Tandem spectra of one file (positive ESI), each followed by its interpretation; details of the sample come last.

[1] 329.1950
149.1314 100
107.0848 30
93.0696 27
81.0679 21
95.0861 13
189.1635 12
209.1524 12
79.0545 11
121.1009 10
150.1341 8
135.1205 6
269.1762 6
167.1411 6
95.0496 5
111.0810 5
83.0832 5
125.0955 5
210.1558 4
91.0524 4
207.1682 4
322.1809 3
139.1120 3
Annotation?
Likely formula C17H28O6 ([M+H]+, ion C17H29O6+). Retention time: 3.3 min.
Assigned peaks: 79.0545: C6H7+; 93.0696: C7H9+; 95.0496: C6H7O+; 95.0861: C7H11+; 107.0848: C8H11+; 111.0810: C7H11O+; 121.1009: C9H13+; 125.0955: C8H13O+; 149.1314: C11H17+; 189.1635: C14H21+; 209.1524: C13H21O2+

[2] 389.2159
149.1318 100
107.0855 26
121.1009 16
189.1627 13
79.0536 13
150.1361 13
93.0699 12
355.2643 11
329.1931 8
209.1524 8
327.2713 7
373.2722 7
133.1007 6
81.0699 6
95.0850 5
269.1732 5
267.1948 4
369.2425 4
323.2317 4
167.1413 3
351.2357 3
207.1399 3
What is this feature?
Likely formula C19H32O8 ([M+H]+, ion C19H33O8+). Retention time: 3.4 min.
Assigned peaks: 79.0536: C6H7+; 81.0699: C6H9+; 93.0699: C7H9+; 95.0850: C7H11+; 107.0855: C8H11+; 121.1009: C9H13+; 133.1007: C10H13+; 149.1318: C11H17+; 189.1627: C14H21+; 209.1524: C13H21O2+; 267.1948: C16H27O3+; 269.1732: C15H25O4+

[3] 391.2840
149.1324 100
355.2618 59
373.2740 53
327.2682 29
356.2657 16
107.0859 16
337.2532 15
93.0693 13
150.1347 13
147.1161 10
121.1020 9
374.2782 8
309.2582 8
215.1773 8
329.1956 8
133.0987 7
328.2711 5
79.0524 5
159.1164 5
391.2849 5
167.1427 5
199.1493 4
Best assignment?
Ion formula C24H39O4+; adduct and structure open. Retention time: 3.4 min.
Assigned peaks: 93.0693: C7H9+; 107.0859: C8H11+; 147.1161: C11H15+; 149.1324: C11H17+; 159.1164: C12H15+; 167.1427: C11H19O+; 309.2582: C23H33+ (loss of CH6O4); 327.2682: C23H35O+ (loss of CH2O2 + H2O); 337.2532: C24H33O+ (loss of 3 H2O); 355.2618: C24H35O2+ (loss of 2 H2O); 373.2740: C24H37O3+ (loss of H2O); 391.2849: C24H39O4+ precursor

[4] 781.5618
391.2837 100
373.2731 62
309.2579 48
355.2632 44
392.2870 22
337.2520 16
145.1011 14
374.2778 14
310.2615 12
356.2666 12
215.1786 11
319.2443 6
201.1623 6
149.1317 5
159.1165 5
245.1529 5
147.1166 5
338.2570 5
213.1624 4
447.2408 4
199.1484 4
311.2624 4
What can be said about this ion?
Ion formula C48H77O8+; adduct and structure open. Retention time: 3.5 min.
Assigned peaks: 145.1011: C11H13+; 147.1166: C11H15+; 149.1317: C11H17+; 159.1165: C12H15+; 199.1484: C15H19+; 201.1623: C15H21+; 213.1624: C16H21+; 215.1786: C16H23+; 245.1529: C16H21O2+; 309.2579: C23H33+; 337.2520: C24H33O+; 355.2632: C24H35O2+; 373.2731: C24H37O3+; 391.2837: C24H39O4+

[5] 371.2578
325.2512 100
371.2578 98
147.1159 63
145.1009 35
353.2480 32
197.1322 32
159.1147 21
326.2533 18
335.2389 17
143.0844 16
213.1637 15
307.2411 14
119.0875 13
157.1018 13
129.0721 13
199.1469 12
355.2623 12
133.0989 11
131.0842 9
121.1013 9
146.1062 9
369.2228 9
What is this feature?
Ion formula C24H35O3+; adduct and structure open. Class: Steroids and steroid derivatives. Retention time: 3.5 min.
Assigned peaks: 121.1013: C9H13+; 143.0844: C11H11+; 145.1009: C11H13+; 147.1159: C11H15+; 157.1018: C12H13+; 197.1322: C15H17+; 199.1469: C15H19+; 213.1637: C16H21+; 307.2411: C23H31+ (loss of CH2O2 + H2O); 325.2512: C23H33O+ (loss of CH2O2); 353.2480: C24H33O2+ (loss of H2O); 371.2578: C24H35O3+ precursor

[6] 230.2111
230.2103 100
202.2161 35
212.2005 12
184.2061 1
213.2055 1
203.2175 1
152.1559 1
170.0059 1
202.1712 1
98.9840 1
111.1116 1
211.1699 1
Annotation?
Likely formula C13H27NO2 ([M+H]+, ion C13H28NO2+). Retention time: 3.6 min.
Assigned peaks: 202.2161: C12H28NO+ (loss of CO); 212.2005: C13H26NO+ (loss of H2O); 230.2103: C13H28NO2+ precursor

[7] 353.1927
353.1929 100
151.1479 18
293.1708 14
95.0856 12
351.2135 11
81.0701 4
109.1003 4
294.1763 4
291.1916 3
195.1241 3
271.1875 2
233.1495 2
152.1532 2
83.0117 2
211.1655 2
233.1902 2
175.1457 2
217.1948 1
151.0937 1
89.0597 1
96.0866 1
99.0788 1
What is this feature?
Likely formula C17H30O6 ([M+Na]+, ion C17H30NaO6+). Retention time: 3.9 min.
Assigned peaks: 81.0701: C6H9+; 83.0117: C4H3O2+; 89.0597: C4H9O2+; 95.0856: C7H11+; 109.1003: C8H13+; 151.1479: C11H19+; 211.1655: C11H24NaO2+; 217.1948: C16H25+; 233.1495: C13H22NaO2+; 233.1902: C16H25O+; 271.1875: C13H28NaO4+ (loss of C4H2O2); 291.1916: C16H28NaO3+ (loss of CH2O3); 293.1708: C15H26NaO4+ (loss of C2H4O2); 353.1929: C17H30NaO6+ precursor
Candidates for C17H30O6 [M+Na]+, with the chance of each: 11% (3,7-diacetyloxy-2,8-dimethylnonan-5-yl) acetate, CC(=O)OC(CC(OC(C)=O)C(C)C)CC(OC(C)=O)C(C)C; 11% 2,2-bis(acetyloxymethyl)nonyl acetate, CCCCCCCC(COC(C)=O)(COC(C)=O)COC(C)=O; 78% none of these

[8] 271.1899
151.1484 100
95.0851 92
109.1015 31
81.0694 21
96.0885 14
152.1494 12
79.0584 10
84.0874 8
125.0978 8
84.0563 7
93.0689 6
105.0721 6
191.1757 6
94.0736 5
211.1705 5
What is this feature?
Likely formula C15H26O4 ([M+H]+, ion C15H27O4+). Retention time: 4.0 min.
Assigned peaks: 81.0694: C6H9+; 93.0689: C7H9+; 95.0851: C7H11+; 109.1015: C8H13+; 151.1484: C11H19+
Candidates for C15H26O4 [M+H]+, with the chance of each: 8% [(Z)-2-acetyloxyundec-5-enyl] acetate, CCCCCC=CCCC(COC(C)=O)OC(C)=O; 4% CC(=O)OCCC1C(C)(C)CCCC1(C)OC(C)=O; 3% CCCCCC=CCC(CCOC(C)=O)OC(C)=O (in silico); 85% none of these

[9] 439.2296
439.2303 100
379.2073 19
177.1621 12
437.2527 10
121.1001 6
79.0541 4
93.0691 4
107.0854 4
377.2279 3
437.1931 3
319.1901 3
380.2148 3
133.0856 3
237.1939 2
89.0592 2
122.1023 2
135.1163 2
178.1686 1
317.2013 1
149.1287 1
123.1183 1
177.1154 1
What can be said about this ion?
Likely formula C21H36O8 ([M+Na]+, ion C21H36NaO8+). Class: Carboxylic acids and derivatives. Retention time: 4.0 min.
Assigned peaks: 79.0541: C6H7+; 89.0592: C4H9O2+; 93.0691: C7H9+; 107.0854: C8H11+; 121.1001: C9H13+; 133.0856: C6H13O3+; 135.1163: C10H15+; 319.1901: C19H27O4+; 377.2279: C20H34NaO5+ (loss of CH2O3); 379.2073: C19H32NaO6+ (loss of C2H4O2); 439.2303: C21H36NaO8+ precursor

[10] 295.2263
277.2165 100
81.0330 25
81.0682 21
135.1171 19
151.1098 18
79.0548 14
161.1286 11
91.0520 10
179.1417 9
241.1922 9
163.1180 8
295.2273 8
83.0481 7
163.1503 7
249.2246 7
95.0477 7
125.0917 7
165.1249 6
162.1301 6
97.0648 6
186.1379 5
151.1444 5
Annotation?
Ion formula C18H31O3+; adduct and structure open. Retention time: 4.5 min.
Assigned peaks: 79.0548: C6H7+; 81.0330: C5H5O+; 83.0481: C5H7O+; 97.0648: C6H9O+; 135.1171: C10H15+; 179.1417: C12H19O+; 277.2165: C18H29O2+ (loss of H2O); 295.2273: C18H31O3+ precursor

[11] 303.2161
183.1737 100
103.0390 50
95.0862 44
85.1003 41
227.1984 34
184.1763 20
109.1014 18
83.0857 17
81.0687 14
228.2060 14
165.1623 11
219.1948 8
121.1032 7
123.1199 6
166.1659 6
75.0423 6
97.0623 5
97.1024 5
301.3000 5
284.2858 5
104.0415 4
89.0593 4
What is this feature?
Likely formula C16H30O5 ([M+H]+, ion C16H31O5+). Retention time: 4.6 min.
Assigned peaks: 83.0857: C6H11+; 85.1003: C6H13+; 95.0862: C7H11+; 103.0390: C4H7O3+; 109.1014: C8H13+; 183.1737: C12H23O+; 219.1948: C12H27O3+ (loss of C4H4O2)
Candidates for C16H30O5 [M+H]+, with the chance of each: 18% 2-(2-dodecanoyloxyethoxy)acetic acid, CCCCCCCCCCCC(=O)OCCOCC(=O)O; 82% none of these

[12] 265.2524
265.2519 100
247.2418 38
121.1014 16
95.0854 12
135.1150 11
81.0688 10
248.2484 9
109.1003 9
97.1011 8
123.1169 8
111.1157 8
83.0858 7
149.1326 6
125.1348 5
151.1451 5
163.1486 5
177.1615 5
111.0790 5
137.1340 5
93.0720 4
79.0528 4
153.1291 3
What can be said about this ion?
Ion formula C18H33O+; adduct and structure open. Retention time: 4.9 min.
Assigned peaks: 81.0688: C6H9+; 83.0858: C6H11+; 95.0854: C7H11+; 97.1011: C7H13+; 109.1003: C8H13+; 111.1157: C8H15+; 121.1014: C9H13+; 123.1169: C9H15+; 149.1326: C11H17+; 163.1486: C12H19+; 247.2418: C18H31+ (loss of H2O); 265.2519: C18H33O+ precursor

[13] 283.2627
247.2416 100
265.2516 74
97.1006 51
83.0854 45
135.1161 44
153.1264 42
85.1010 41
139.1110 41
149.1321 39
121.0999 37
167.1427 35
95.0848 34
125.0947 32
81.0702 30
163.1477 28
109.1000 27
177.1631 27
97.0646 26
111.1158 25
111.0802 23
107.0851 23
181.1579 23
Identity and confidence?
Ion formula C18H35O2+; adduct and structure open. Retention time: 4.9 min.
Assigned peaks: 81.0702: C6H9+; 83.0854: C6H11+; 85.1010: C6H13+; 95.0848: C7H11+; 97.0646: C6H9O+; 97.1006: C7H13+; 107.0851: C8H11+; 109.1000: C8H13+; 111.0802: C7H11O+; 111.1158: C8H15+; 135.1161: C10H15+; 139.1110: C9H15O+; 149.1321: C11H17+; 153.1264: C10H17O+; 167.1427: C11H19O+; 181.1579: C12H21O+; 247.2416: C18H31+ (loss of 2 H2O); 265.2516: C18H33O+ (loss of H2O)

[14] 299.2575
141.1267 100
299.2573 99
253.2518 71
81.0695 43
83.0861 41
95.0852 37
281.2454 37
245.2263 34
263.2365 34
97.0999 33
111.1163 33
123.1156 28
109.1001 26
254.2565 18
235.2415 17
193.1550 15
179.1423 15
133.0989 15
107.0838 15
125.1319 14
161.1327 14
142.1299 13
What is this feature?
Ion formula C18H35O3+; adduct and structure open. Retention time: 5.1 min.
Assigned peaks: 81.0695: C6H9+; 83.0861: C6H11+; 95.0852: C7H11+; 109.1001: C8H13+; 111.1163: C8H15+; 125.1319: C9H17+; 141.1267: C9H17O+; 161.1327: C12H17+; 235.2415: C17H31+ (loss of CH2O2 + H2O); 245.2263: C18H29+ (loss of 3 H2O); 253.2518: C17H33O+ (loss of CH2O2); 263.2365: C18H31O+ (loss of 2 H2O); 281.2454: C18H33O2+ (loss of H2O); 299.2573: C18H35O3+ precursor

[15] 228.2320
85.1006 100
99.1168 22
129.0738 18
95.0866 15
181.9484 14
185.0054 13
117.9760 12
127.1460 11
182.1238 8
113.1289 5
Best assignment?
Ion formula C14H30NO+; adduct and structure open. Retention time: 5.2 min.
Assigned peaks: 85.1006: C6H13+; 99.1168: C7H15+

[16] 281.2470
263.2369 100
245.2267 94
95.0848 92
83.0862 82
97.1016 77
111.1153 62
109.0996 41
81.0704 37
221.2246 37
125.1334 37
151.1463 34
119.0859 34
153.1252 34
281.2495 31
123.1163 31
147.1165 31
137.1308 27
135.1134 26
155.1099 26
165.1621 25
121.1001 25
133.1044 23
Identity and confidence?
Ion formula C18H33O2+; adduct and structure open. Retention time: 6.0 min.
Assigned peaks: 81.0704: C6H9+; 83.0862: C6H11+; 95.0848: C7H11+; 97.1016: C7H13+; 119.0859: C9H11+; 121.1001: C9H13+; 123.1163: C9H15+; 147.1165: C11H15+; 221.2246: C16H29+ (loss of C2H4O2); 245.2267: C18H29+ (loss of 2 H2O); 263.2369: C18H31O+ (loss of H2O); 281.2495: C18H33O2+ precursor

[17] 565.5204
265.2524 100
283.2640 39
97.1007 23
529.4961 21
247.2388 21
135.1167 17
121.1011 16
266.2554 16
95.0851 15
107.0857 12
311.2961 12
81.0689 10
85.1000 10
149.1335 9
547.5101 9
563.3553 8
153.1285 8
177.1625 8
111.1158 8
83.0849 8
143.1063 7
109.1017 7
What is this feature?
Ion formula C36H69O4+; adduct and structure open. Retention time: 6.6 min.
Assigned peaks: 81.0689: C6H9+; 83.0849: C6H11+; 85.1000: C6H13+; 95.0851: C7H11+; 97.1007: C7H13+; 107.0857: C8H11+; 109.1017: C8H13+; 111.1158: C8H15+; 121.1011: C9H13+; 135.1167: C10H15+; 143.1063: C8H15O2+; 177.1625: C13H21+; 265.2524: C18H33O+; 283.2640: C18H35O2+; 529.4961: C36H65O2+ (loss of 2 H2O); 547.5101: C36H67O3+ (loss of H2O)

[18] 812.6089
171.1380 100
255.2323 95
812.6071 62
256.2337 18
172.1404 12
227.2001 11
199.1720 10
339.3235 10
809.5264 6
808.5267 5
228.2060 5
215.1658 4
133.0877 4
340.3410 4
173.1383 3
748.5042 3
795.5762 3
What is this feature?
Likely formula C42H82O13 ([M+NH4]+, ion C42H86NO13+). Retention time: 6.6 min.
Assigned peaks: 171.1380: C10H19O2+; 227.2001: C14H27O2+; 255.2323: C16H31O2+; 339.3235: C22H43O2+; 812.6071: C42H86NO13+ precursor
Candidates for C42H82O13 [M+NH4]+, with the chance of each: 32% CCCCCCCCCCCC(=O)OCCOCCOCCOCCOCCOCCOCCOCCOCCOCCOC(=O)CCCCCCCCC; 9% CCCCCCCCCCCCCC(=O)OCCOCCOCCOCCOCCOCCOCCOCCOCCOCCOC(=O)CCCCCCC (in silico); 59% none of these

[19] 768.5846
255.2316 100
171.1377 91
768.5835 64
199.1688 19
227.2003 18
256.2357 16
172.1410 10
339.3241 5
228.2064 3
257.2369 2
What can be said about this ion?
Likely formula C40H78O12 ([M+NH4]+, ion C40H82NO12+). Retention time: 6.7 min.
Assigned peaks: 171.1377: C10H19O2+; 199.1688: C12H23O2+; 227.2003: C14H27O2+; 255.2316: C16H31O2+; 339.3241: C22H43O2+; 768.5835: C40H82NO12+ precursor
Candidates for C40H78O12 [M+NH4]+, with the chance of each: 22% CCCCCCCCCCCCCC(=O)OCCOCCOCCOCCOCCOCCOCCOCCOCCOC(=O)CCCCCCC (in silico); 78% none of these

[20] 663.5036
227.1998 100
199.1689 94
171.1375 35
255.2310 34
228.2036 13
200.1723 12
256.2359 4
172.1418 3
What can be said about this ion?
Ion formula C36H71O10+; adduct and structure open. This ion alone may not settle the call. Retention time: 7.0 min.
Assigned peaks: 171.1375: C10H19O2+; 199.1689: C12H23O2+; 227.1998: C14H27O2+; 255.2310: C16H31O2+

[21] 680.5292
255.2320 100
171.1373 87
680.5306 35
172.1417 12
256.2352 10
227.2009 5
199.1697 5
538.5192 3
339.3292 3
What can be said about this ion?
Likely formula C36H70O10 ([M+NH4]+, ion C36H74NO10+). Retention time: 7.0 min.
Assigned peaks: 171.1373: C10H19O2+; 199.1697: C12H23O2+; 227.2009: C14H27O2+; 255.2320: C16H31O2+; 680.5306: C36H74NO10+ precursor
Candidates for C36H70O10 [M+NH4]+, with the chance of each: 20% CCCCCCCCCCCCCC(=O)OCCOCCOCCOCCOCCOCCOCCOC(=O)CCCCCCC (in silico); 80% none of these

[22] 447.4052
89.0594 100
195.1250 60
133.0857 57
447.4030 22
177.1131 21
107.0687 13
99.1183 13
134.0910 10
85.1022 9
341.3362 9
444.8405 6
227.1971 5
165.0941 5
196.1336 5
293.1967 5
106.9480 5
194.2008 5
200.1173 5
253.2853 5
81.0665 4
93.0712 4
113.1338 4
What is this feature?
Likely formula C26H54O5 ([M+H]+, ion C26H55O5+). Retention time: 7.1 min.
Candidates for C26H54O5 [M+H]+, with the chance of each: 49% 2-[2-[2-(2-octadecoxyethoxy)ethoxy]ethoxy]ethanol, CCCCCCCCCCCCCCCCCCOCCOCCOCCOCCO; 51% none of these

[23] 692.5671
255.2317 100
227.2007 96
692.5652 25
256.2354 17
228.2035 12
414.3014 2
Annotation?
Likely formula C38H74O9 ([M+NH4]+, ion C38H78NO9+). Retention time: 8.1 min.
Assigned peaks: 227.2007: C14H27O2+; 255.2317: C16H31O2+; 692.5652: C38H78NO9+ precursor
Candidates for C38H74O9 [M+NH4]+, with the chance of each: 22% CCCCCCCCCCCCCC(=O)OCCOCCOCCOCCOCCOCCOC(=O)CCCCCCCCCCC (in silico); 78% none of these

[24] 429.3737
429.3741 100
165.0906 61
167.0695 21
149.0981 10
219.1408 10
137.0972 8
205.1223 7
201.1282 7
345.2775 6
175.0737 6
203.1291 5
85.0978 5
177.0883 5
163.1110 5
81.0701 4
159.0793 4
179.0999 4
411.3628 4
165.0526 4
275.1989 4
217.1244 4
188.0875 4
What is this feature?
Ion formula C29H49O2+; adduct and structure open. Retention time: 8.1 min.
Assigned peaks: 81.0701: C6H9+; 159.0793: C11H11O+; 163.1110: C11H15O+; 165.0906: C10H13O2+; 201.1282: C14H17O+; 205.1223: C13H17O2+; 275.1989: C18H27O2+; 345.2775: C23H37O2+ (loss of C6H12); 411.3628: C29H47O+ (loss of H2O); 429.3741: C29H49O2+ precursor

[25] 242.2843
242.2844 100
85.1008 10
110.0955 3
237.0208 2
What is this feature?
Ion formula C16H36N+; adduct and structure open. Retention time: 11.7 min.
Assigned peaks: 85.1008: C6H13+; 242.2844: C16H36N+ precursor

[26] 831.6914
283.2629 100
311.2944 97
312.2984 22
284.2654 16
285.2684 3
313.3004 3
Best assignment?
Ion formula C48H95O10+; adduct and structure open. This ion alone may not settle the call. Retention time: 11.8 min.
Assigned peaks: 283.2629: C18H35O2+; 311.2944: C20H39O2+

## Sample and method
Sample origin: Homo sapiens
Acquired on: maXis
Preparation in this study: Fecal swab heads extracted with 90% ethanol-water, sonicated, dried and resuspended; reverse-phase C18 UHPLC on Bruker Impact HD qTOF, positive ESI, data-dependent MS/MS.
Sample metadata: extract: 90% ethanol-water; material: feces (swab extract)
Dataset: AMG Veg 500 09222016
Keywords: fecal, American Gut, plant eaters
